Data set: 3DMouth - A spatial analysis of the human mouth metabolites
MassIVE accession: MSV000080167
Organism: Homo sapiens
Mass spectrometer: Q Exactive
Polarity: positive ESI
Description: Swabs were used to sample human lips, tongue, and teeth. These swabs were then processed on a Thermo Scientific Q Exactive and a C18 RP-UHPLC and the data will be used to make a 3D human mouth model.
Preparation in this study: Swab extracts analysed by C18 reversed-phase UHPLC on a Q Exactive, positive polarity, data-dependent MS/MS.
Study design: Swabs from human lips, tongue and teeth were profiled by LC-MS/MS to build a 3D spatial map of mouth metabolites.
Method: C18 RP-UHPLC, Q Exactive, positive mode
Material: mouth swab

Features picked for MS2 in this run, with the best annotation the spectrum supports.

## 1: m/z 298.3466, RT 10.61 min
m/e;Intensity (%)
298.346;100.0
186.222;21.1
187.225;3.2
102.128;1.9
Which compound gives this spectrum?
Composition C20H44N+; not identified further. Class: Organonitrogen compounds. (p = 0.97).
Peak assignments: 298.346: precursor; 186.222: C12H28N+; 102.128: C6H16N+

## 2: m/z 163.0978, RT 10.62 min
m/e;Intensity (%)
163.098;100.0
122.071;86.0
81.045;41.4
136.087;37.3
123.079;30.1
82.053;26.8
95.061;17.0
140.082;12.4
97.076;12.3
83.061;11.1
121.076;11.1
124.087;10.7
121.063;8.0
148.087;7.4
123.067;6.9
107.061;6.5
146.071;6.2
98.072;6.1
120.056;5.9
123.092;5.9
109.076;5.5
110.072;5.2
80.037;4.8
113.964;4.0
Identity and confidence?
Composition C8H11N4+; not identified further. (p = 1.00).
Peak assignments: 163.098: precursor; 146.071: C8H8N3+ (loss of NH3); 136.087: C7H10N3+ (loss of HCN); 124.087: C6H10N3+ (loss of C2HN); 123.092: C7H11N2+ (loss of CN2); 123.067: C5H7N4+ (loss of C3H4); 122.071: C6H8N3+ (loss of C2H3N); 121.076: C7H9N2+ (loss of CH2N2); 120.056: C6H6N3+ (loss of C2H5N); 110.072: C5H8N3+ (loss of C3H3N); 109.076: C6H9N2+ (loss of C2H2N2); 107.061: C6H7N2+ (loss of C2H4N2); 98.072: C4H8N3+ (loss of C4H3N); 97.076: C5H9N2+ (loss of C3H2N2); 95.061: C5H7N2+ (loss of C3H4N2); 83.061: C4H7N2+ (loss of C4H4N2); 81.045: C4H5N2+ (loss of C4H6N2)

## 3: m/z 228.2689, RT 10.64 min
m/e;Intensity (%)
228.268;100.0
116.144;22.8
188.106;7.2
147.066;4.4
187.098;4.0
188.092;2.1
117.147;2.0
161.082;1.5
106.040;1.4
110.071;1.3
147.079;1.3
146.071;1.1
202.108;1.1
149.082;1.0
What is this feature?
Composition C15H34N+; not identified further. Class: Organonitrogen compounds. (p = 0.96).
Peak assignments: 228.268: precursor; 116.144: C7H18N+

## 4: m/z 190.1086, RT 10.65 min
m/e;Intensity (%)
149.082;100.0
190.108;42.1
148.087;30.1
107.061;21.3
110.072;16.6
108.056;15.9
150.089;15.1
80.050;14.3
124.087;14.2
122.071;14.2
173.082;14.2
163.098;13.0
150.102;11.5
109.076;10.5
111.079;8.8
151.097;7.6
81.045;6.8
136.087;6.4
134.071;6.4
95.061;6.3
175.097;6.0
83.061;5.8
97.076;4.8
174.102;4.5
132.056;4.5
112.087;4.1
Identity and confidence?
Composition C9H12N5+; not identified further. (p = 0.97).
Peak assignments: 190.108: precursor; 173.082: C9H9N4+ (loss of NH3); 163.098: C8H11N4+ (loss of HCN); 151.097: C7H11N4+ (loss of C2HN); 150.102: C8H12N3+ (loss of CN2); 149.082: C7H9N4+ (loss of C2H3N); 148.087: C8H10N3+ (loss of CH2N2); 136.087: C7H10N3+ (loss of C2H2N2); 134.071: C7H8N3+ (loss of C2H4N2); 132.056: C7H6N3+ (loss of C2H6N2); 124.087: C6H10N3+ (loss of C3H2N2); 122.071: C6H8N3+ (loss of C3H4N2); 112.087: C5H10N3+ (loss of C4H2N2); 110.072: C5H8N3+ (loss of C4H4N2); 109.076: C6H9N2+ (loss of C3H3N3); 108.056: C5H6N3+ (loss of C4H6N2); 107.061: C6H7N2+ (loss of C3H5N3); 97.076: C5H9N2+ (loss of C4H3N3); 95.061: C5H7N2+ (loss of C4H5N3); 83.061: C4H7N2+; 81.045: C4H5N2+; 80.050: C5H6N+

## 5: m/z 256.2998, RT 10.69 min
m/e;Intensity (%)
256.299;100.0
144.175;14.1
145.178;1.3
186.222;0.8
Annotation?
Composition C17H38N+; not identified further. Class: Organonitrogen compounds. (p = 1.00).
Peak assignments: 256.299: precursor; 186.222: C12H28N+ (loss of C5H10); 144.175: C9H22N+

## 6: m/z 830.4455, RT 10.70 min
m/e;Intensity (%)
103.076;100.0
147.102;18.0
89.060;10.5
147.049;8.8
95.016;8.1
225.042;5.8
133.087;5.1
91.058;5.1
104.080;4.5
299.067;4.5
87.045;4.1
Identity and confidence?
No annotation.

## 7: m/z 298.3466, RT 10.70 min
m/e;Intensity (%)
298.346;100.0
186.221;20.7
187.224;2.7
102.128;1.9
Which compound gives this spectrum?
Composition C20H44N+; not identified further. Class: Organonitrogen compounds. (p = 0.97).
Peak assignments: 298.346: precursor; 186.221: C12H28N+; 102.128: C6H16N+

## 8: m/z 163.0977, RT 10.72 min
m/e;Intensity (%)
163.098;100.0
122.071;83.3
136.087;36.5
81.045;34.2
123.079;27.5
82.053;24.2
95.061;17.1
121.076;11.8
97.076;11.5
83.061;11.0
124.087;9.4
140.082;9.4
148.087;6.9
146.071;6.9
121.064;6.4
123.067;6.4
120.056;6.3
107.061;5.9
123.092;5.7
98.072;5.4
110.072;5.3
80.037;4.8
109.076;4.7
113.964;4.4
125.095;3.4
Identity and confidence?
Composition C8H11N4+; not identified further. (p = 1.00).
Peak assignments: 163.098: precursor; 146.071: C8H8N3+ (loss of NH3); 136.087: C7H10N3+ (loss of HCN); 124.087: C6H10N3+ (loss of C2HN); 123.092: C7H11N2+ (loss of CN2); 123.067: C5H7N4+ (loss of C3H4); 122.071: C6H8N3+ (loss of C2H3N); 121.076: C7H9N2+ (loss of CH2N2); 120.056: C6H6N3+ (loss of C2H5N); 110.072: C5H8N3+ (loss of C3H3N); 109.076: C6H9N2+ (loss of C2H2N2); 107.061: C6H7N2+ (loss of C2H4N2); 98.072: C4H8N3+ (loss of C4H3N); 97.076: C5H9N2+ (loss of C3H2N2); 95.061: C5H7N2+ (loss of C3H4N2); 83.061: C4H7N2+ (loss of C4H4N2); 81.045: C4H5N2+ (loss of C4H6N2)
